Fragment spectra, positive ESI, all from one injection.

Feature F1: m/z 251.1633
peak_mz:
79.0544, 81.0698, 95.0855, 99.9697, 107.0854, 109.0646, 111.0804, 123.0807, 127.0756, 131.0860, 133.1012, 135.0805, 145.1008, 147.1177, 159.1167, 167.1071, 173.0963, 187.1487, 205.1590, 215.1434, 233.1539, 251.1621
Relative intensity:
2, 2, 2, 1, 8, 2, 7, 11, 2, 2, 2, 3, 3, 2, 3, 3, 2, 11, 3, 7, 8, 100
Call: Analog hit: 8a-methyl-3,5-dimethylidene-dodecahydronaphtho[2,3-b]furan-2-one | C=C1C(=O)OC2CC3(C)CCCC(=C)C3CC12 | [M+H]+ | delta +18.0106 | +H2O. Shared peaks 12, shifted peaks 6. That gives C15H23O3+. The link is tentative. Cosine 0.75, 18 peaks. Eluted at 513 s.
Peaks:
  79.0544 C6H7+ loss of C9H16O3
  81.0698 C6H9+ loss of C9H14O3
  95.0855 C7H11+ loss of C8H12O3
  107.0854 C8H11+ loss of C7H12O3
  109.0646 C7H9O+ loss of C8H14O2
  111.0804 C7H11O+ loss of C8H12O2
  123.0807 C8H11O+ loss of C7H12O2
  131.0860 C10H11+ loss of C5H12O3
  133.1012 C10H13+ loss of C5H10O3
  135.0805 C9H11O+ loss of C6H12O2
  145.1008 C11H13+ loss of C4H10O3
  147.1177 C11H15+ loss of C4H8O3
  159.1167 C12H15+ loss of C3H8O3
  173.0963 C12H13O+ loss of C3H10O2
  187.1487 C14H19+ loss of CH2O2 + H2O
  205.1590 C14H21O+ loss of CH2O2
  215.1434 C15H19O+ loss of 2 H2O
  233.1539 C15H21O2+ loss of H2O
  251.1621 precursor

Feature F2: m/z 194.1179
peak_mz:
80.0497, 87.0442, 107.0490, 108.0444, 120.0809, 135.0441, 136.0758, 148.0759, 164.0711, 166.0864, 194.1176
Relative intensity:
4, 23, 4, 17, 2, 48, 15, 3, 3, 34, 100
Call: C11H16NO2+; most likely C11H15NO2 as [M+H]+. No structure assigned. Estimated probability 0.83. Eluted at 471 s.
Peaks:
  80.0497 C5H6N+ loss of C6H10O2
  87.0442 C4H7O2+ loss of C7H9N
  107.0490 C7H7O+ loss of C4H9NO
  108.0444 C6H6NO+ loss of C5H10O
  135.0441 C8H7O2+ loss of C3H9N
  136.0758 C8H10NO+ loss of C3H6O
  148.0759 C9H10NO+ loss of C2H6O
  164.0711 C9H10NO2+ loss of C2H6
  166.0864 C9H12NO2+ loss of C2H4
  194.1176 precursor
Ranked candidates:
  isoproterenol, CC(C)NCC(O)c1ccc(O)c(O)c1 as [M+H-H2O]+, p=5%
  2-phenyl-2-(propylamino)acetic acid, CCCNC(C(=O)O)c1ccccc1 as [M+H]+, p=5%
  2-phenyl-2-(propan-2-ylamino)acetic acid, CC(C)NC(C(=O)O)c1ccccc1 as [M+H]+, p=3%
  other, p=87%

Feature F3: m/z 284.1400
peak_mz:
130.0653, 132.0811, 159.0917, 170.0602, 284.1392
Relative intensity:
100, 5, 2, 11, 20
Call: [M+H]+ of cyclo(L-Trp-L-Pro) (C16H17N3O2); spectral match. O=C1NC(Cc2c[nH]c3ccccc23)C(=O)N2CCCC12. Belongs to Carboxylic acids and derivatives. Eluted at 452 s.
Peaks:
  130.0653 C9H8N+ indolylmethyl (quinolinium)
  132.0811 C9H10N+ loss of C7H8N2O2
  159.0917 C10H11N2+ tryptophan immonium
  170.0602 C11H8NO+ loss of C5H10N2O
  284.1392 precursor

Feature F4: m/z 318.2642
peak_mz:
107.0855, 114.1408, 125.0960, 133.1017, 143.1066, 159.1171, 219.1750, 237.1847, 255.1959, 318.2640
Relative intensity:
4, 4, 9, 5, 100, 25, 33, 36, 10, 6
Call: Best ion formula, uncertain: C17H36NO4+. Estimated probability 0.70. Eluted at 515 s.
Peaks:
  107.0855 C8H11+
  125.0960 C8H13O+ loss of C9H23NO3
  133.1017 C10H13+ loss of C7H23NO4
  143.1066 C8H15O2+ loss of C9H21NO2
  159.1171 C12H15+ loss of C5H21NO4
  219.1750 C15H23O+ loss of C2H13NO3
  237.1847 C15H25O2+ loss of C2H11NO2
  255.1959 C15H27O3+ loss of C2H9NO
  318.2640 precursor

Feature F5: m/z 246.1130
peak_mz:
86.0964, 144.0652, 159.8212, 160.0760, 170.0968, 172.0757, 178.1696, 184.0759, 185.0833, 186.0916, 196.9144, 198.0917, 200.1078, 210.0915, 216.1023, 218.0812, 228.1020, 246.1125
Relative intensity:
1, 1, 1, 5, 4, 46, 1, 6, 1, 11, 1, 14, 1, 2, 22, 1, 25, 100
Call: Composition C14H16NO3+; not identified further. Estimated probability 0.99. Eluted at 453 s.
Peaks:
  160.0760 C10H10NO+ loss of C4H6O2
  170.0968 C12H12N+ loss of C2H4O3
  172.0757 C11H10NO+ loss of C3H6O2
  184.0759 C12H10NO+ loss of C2H6O2
  186.0916 C12H12NO+ loss of C2H4O2
  198.0917 C13H12NO+ loss of CH4O2
  216.1023 C13H14NO2+ loss of CH2O
  228.1020 C14H14NO2+ loss of H2O
  246.1125 precursor

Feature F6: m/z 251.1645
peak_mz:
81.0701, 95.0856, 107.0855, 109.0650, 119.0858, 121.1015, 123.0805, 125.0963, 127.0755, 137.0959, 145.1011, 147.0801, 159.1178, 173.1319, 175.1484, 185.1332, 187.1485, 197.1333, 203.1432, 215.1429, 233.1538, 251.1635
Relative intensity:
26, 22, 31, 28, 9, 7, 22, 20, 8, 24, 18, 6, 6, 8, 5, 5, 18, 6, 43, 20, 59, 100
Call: C15H23O3+; most likely C15H22O3 as [M+H]+. No structure assigned. Estimated probability 0.88. Eluted at 481 s.
Peaks:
  81.0701 C6H9+ loss of C9H14O3
  95.0856 C7H11+ loss of C8H12O3
  107.0855 C8H11+ loss of C7H12O3
  109.0650 C7H9O+ loss of C8H14O2
  119.0858 C9H11+ loss of C6H12O3
  121.1015 C9H13+ loss of C6H10O3
  123.0805 C8H11O+ loss of C7H12O2
  125.0963 C8H13O+ loss of C7H10O2
  127.0755 C7H11O2+ loss of C8H12O
  137.0959 C9H13O+ loss of C6H10O2
  145.1011 C11H13+ loss of C4H10O3
  147.0801 C10H11O+ loss of C5H12O2
  159.1178 C12H15+ loss of C3H8O3
  173.1319 C13H17+ loss of C2H6O3
  175.1484 C13H19+ loss of C2H4O3
  185.1332 C14H17+ loss of CH6O3
  187.1485 C14H19+ loss of CH2O2 + H2O
  197.1333 C15H17+ loss of 3 H2O
  203.1432 C14H19O+ loss of CH4O2
  215.1429 C15H19O+ loss of 2 H2O
  233.1538 C15H21O2+ loss of H2O
  251.1635 precursor

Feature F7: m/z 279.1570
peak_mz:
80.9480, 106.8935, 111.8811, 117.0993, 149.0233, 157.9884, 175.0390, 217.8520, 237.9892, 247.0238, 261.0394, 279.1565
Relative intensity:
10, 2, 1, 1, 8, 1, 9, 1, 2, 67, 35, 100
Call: Unassigned. Eluted at 510 s.

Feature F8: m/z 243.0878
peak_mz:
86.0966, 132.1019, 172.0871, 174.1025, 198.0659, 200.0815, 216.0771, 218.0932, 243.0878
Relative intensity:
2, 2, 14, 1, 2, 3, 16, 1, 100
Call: [M+H]+ of C12H10N4O2: lumichrome, Cc1cc2nc3[nH]c(=O)[nH]c(=O)c3nc2cc1C. Likely class: Pteridines and derivatives. Estimated probability 0.94. Eluted at 489 s.
Peaks:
  172.0871 C10H10N3+ loss of C2HNO2
  198.0659 C11H8N3O+ loss of CH3NO
  200.0815 C11H10N3O+ loss of HNCO
  216.0771 C11H10N3O2+ loss of HCN
  243.0878 precursor
Ranked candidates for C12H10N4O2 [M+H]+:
  lumichrome, Cc1cc2nc3[nH]c(=O)[nH]c(=O)c3nc2cc1C, p=94%
  other, p=6%

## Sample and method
Sample origin: Fusarium culmorum
Mass spectrometer: Q-Exactive
Preparation in this study: Extracts from PDA agar plates; untargeted LC-MS/MS on a Q-Exactive.
Medium: PDA agar
Treatment: monoculture
Study: Fusarium - Serratia Interaction
Repository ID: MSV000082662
